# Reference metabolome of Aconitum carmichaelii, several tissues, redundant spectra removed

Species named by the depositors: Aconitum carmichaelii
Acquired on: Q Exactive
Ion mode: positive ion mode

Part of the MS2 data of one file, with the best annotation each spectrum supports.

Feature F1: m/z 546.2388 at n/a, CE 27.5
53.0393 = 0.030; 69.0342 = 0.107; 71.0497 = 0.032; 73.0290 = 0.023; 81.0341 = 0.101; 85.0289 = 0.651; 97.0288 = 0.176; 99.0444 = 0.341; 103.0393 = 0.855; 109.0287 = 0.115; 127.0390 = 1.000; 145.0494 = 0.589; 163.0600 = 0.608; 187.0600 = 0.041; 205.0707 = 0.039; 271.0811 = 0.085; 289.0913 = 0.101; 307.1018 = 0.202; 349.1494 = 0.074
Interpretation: Likely formula C21H36O15 ([M+NH4]+, ion C21H40NO15+). Likely class: Saccharolipids.
Peaks: 349.1494 C15H25O9+; 307.1018 C12H19O9+; 289.0913 C12H17O8+; 271.0811 C12H15O7+; 187.0600 C8H11O5+; 163.0600 C6H11O5+; 145.0494 C6H9O4+; 127.0390 C6H7O3+; 109.0287 C6H5O2+; 103.0393 C4H7O3+; 99.0444 C5H7O2+; 97.0288 C5H5O2+; 85.0289 C4H5O2+; 81.0341 C5H5O+; 69.0342 C4H5O+

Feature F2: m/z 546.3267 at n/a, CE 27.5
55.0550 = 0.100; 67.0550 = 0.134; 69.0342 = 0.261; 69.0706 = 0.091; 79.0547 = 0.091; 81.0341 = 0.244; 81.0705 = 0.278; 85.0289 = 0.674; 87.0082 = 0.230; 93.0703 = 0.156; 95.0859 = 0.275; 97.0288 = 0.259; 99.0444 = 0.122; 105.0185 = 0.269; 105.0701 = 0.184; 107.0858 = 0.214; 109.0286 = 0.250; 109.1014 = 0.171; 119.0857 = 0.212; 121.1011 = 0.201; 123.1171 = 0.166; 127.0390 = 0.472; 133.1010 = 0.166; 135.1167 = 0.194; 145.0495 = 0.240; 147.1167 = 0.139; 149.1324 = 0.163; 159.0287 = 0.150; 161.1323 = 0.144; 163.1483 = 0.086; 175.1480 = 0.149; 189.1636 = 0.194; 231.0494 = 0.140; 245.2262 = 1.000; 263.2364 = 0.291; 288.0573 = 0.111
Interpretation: Likely formula C27H44O10 ([M+NH4]+, ion C27H48NO10+).
Peaks: 263.2364 C18H31O+; 245.2262 C18H29+; 231.0494 C9H11O7+; 189.1636 C14H21+; 175.1480 C13H19+; 163.1483 C12H19+; 161.1323 C12H17+; 159.0287 C6H7O5+; 149.1324 C11H17+; 147.1167 C11H15+; 145.0495 C6H9O4+; 135.1167 C10H15+; 133.1010 C10H13+; 127.0390 C6H7O3+; 123.1171 C9H15+; 121.1011 C9H13+; 119.0857 C9H11+; 109.1014 C8H13+; 109.0286 C6H5O2+; 107.0858 C8H11+; 105.0701 C8H9+; 105.0185 C3H5O4+; 99.0444 C5H7O2+; 97.0288 C5H5O2+; 95.0859 C7H11+; 93.0703 C7H9+; 87.0082 C3H3O3+; 85.0289 C4H5O2+; 81.0705 C6H9+; 81.0341 C5H5O+; 79.0547 C6H7+; 69.0706 C5H9+; 69.0342 C4H5O+; 67.0550 C5H7+; 55.0550 C4H7+

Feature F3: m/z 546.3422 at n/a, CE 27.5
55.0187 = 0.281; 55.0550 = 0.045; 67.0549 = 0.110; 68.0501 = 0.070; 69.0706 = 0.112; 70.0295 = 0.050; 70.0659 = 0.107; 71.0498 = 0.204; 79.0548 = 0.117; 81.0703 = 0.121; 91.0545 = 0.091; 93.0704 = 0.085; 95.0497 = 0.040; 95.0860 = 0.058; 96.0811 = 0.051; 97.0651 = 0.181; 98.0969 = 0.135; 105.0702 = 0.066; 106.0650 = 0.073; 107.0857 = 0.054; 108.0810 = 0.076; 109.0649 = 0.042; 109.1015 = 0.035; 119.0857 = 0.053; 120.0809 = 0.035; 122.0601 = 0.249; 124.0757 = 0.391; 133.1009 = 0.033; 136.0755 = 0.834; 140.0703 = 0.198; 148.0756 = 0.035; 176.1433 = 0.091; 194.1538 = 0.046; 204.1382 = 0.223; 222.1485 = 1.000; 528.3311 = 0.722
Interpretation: Best ion formula, uncertain: C31H48NO7+.
Peaks: 528.3311 C31H46NO6+; 222.1485 C13H20NO2+; 204.1382 C13H18NO+; 194.1538 C12H20NO+; 176.1433 C12H18N+; 140.0703 C7H10NO2+; 136.0755 C8H10NO+; 124.0757 C7H10NO+; 122.0601 C7H8NO+; 119.0857 C9H11+; 109.0649 C7H9O+; 108.0810 C7H10N+; 107.0857 C8H11+; 106.0650 C7H8N+; 105.0702 C8H9+; 98.0969 C6H12N+; 97.0651 C6H9O+; 96.0811 C6H10N+; 95.0860 C7H11+; 95.0497 C6H7O+; 93.0704 C7H9+; 91.0545 C7H7+; 81.0703 C6H9+; 79.0548 C6H7+; 71.0498 C4H7O+; 70.0659 C4H8N+; 70.0295 C3H4NO+; 69.0706 C5H9+; 68.0501 C4H6N+; 67.0549 C5H7+; 55.0550 C4H7+; 55.0187 C3H3O+

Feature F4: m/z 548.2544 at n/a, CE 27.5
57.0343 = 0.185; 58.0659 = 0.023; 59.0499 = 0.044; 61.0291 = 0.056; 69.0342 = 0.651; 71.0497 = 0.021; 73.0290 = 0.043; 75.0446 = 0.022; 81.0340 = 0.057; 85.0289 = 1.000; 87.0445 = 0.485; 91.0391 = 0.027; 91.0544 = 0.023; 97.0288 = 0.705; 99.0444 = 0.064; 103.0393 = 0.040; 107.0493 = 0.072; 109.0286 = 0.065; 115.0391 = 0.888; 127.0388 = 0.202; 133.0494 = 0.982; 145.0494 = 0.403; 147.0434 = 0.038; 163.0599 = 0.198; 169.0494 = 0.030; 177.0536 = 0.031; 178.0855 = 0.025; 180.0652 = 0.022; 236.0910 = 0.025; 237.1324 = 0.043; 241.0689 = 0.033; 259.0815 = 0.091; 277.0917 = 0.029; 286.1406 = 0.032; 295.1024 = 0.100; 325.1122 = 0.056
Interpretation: Likely formula C21H38O15 ([M+NH4]+, ion C21H42NO15+). Likely class: Organooxygen compounds.
Peaks: 325.1122 C12H21O10+; 295.1024 C11H19O9+; 259.0815 C11H15O7+; 237.1324 C10H21O6+; 163.0599 C6H11O5+; 145.0494 C6H9O4+; 133.0494 C5H9O4+; 127.0388 C6H7O3+; 115.0391 C5H7O3+; 109.0286 C6H5O2+; 107.0493 C7H7O+; 103.0393 C4H7O3+; 99.0444 C5H7O2+; 97.0288 C5H5O2+; 87.0445 C4H7O2+; 85.0289 C4H5O2+; 81.0340 C5H5O+; 73.0290 C3H5O2+; 69.0342 C4H5O+; 61.0291 C2H5O2+; 59.0499 C3H7O+; 57.0343 C3H5O+

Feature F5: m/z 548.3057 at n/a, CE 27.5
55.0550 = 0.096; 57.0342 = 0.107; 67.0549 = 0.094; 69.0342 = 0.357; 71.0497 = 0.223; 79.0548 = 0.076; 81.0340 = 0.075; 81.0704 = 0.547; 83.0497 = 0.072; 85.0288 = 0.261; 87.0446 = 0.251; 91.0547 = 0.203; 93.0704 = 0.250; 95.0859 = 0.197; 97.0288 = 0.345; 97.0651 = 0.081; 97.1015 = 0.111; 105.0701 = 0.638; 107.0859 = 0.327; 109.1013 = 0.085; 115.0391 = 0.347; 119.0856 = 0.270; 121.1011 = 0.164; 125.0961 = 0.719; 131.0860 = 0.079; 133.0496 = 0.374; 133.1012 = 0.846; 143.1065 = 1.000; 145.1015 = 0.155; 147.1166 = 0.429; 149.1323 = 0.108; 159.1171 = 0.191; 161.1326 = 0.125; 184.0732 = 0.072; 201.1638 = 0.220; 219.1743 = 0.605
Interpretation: Likely formula C26H42O11 ([M+NH4]+, ion C26H46NO11+).
Peaks: 219.1743 C15H23O+; 201.1638 C15H21+; 161.1326 C12H17+; 159.1171 C12H15+; 149.1323 C11H17+; 147.1166 C11H15+; 145.1015 C11H13+; 143.1065 C8H15O2+; 133.1012 C10H13+; 133.0496 C5H9O4+; 131.0860 C10H11+; 125.0961 C8H13O+; 121.1011 C9H13+; 119.0856 C9H11+; 115.0391 C5H7O3+; 109.1013 C8H13+; 107.0859 C8H11+; 105.0701 C8H9+; 97.1015 C7H13+; 97.0651 C6H9O+; 97.0288 C5H5O2+; 95.0859 C7H11+; 93.0704 C7H9+; 91.0547 C7H7+; 87.0446 C4H7O2+; 85.0288 C4H5O2+; 83.0497 C5H7O+; 81.0704 C6H9+; 81.0340 C5H5O+; 79.0548 C6H7+; 71.0497 C4H7O+; 69.0342 C4H5O+; 67.0549 C5H7+; 57.0342 C3H5O+; 55.0550 C4H7+

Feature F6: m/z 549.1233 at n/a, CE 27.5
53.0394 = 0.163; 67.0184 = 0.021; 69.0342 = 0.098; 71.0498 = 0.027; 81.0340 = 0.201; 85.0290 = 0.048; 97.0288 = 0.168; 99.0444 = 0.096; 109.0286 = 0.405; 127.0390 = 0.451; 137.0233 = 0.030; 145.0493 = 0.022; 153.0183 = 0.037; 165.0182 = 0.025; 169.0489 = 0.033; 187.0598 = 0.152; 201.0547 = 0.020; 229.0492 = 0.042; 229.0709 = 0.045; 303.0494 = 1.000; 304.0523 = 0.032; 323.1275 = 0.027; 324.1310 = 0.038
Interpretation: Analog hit: Quercetin 3-O-malonylglucoside | O=C(O)CC(=O)OCC1OC(Oc2c(-c3ccc(O)c(O)c3)oc3cc(O)cc(O)c3c2=O)C(O)C(O)C1O | [M+H]+ | delta -1.9793 | +CH2 -O. 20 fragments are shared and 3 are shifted. Formula C25H24O14, [M+H]+. The scaffold is a hypothesis.
Peaks: 303.0494 C15H11O7+; 229.0709 C10H13O6+; 229.0492 C13H9O4+; 201.0547 C12H9O3+; 165.0182 C8H5O4+; 153.0183 C7H5O4+; 145.0493 C6H9O4+; 137.0233 C7H5O3+; 127.0390 C6H7O3+; 109.0286 C6H5O2+; 99.0444 C5H7O2+; 97.0288 C5H5O2+; 85.0290 C4H5O2+; 81.0340 C5H5O+; 71.0498 C4H7O+; 69.0342 C4H5O+; 67.0184 C4H3O+; 53.0394 C4H5+

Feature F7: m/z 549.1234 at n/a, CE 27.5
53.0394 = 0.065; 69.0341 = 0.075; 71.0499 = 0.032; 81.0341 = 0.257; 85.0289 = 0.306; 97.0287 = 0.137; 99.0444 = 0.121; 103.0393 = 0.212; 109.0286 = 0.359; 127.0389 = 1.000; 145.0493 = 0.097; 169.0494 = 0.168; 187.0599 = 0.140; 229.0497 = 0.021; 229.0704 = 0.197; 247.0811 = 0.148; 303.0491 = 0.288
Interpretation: Likely formula C25H24O14 ([M+H]+, ion C25H25O14+). Likely class: Flavonoids.
Ranked candidates for C25H24O14 [M+H]+: Quercetin 3-(3'',6''-diacetylgalactoside), CC(=O)OCC1OC(Oc2c(-c3ccc(O)c(O)c3)oc3cc(O)cc(O)c3c2=O)C(O)C(OC(C)=O)C1O, p=0.08; CC(=O)OCC1OC(Oc2c(-c3ccc(O)c(O)c3)oc3cc(O)cc(O)c3c2=O)C(O)C(O)C1OC(C)=O (in silico), p=0.07; something else, p=0.85
Peaks: 303.0491 C15H11O7+; 247.0811 C10H15O7+; 229.0704 C10H13O6+; 187.0599 C8H11O5+; 169.0494 C8H9O4+; 145.0493 C6H9O4+; 127.0389 C6H7O3+; 109.0286 C6H5O2+; 103.0393 C4H7O3+; 99.0444 C5H7O2+; 97.0287 C5H5O2+; 85.0289 C4H5O2+; 81.0341 C5H5O+; 69.0341 C4H5O+; 53.0394 C4H5+

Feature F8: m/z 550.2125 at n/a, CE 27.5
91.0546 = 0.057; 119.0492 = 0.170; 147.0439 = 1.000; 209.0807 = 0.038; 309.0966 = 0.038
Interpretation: Best ion formula, uncertain: C23H36NO14+.
Peaks: 147.0439 C9H7O2+; 119.0492 C8H7O+; 91.0546 C7H7+
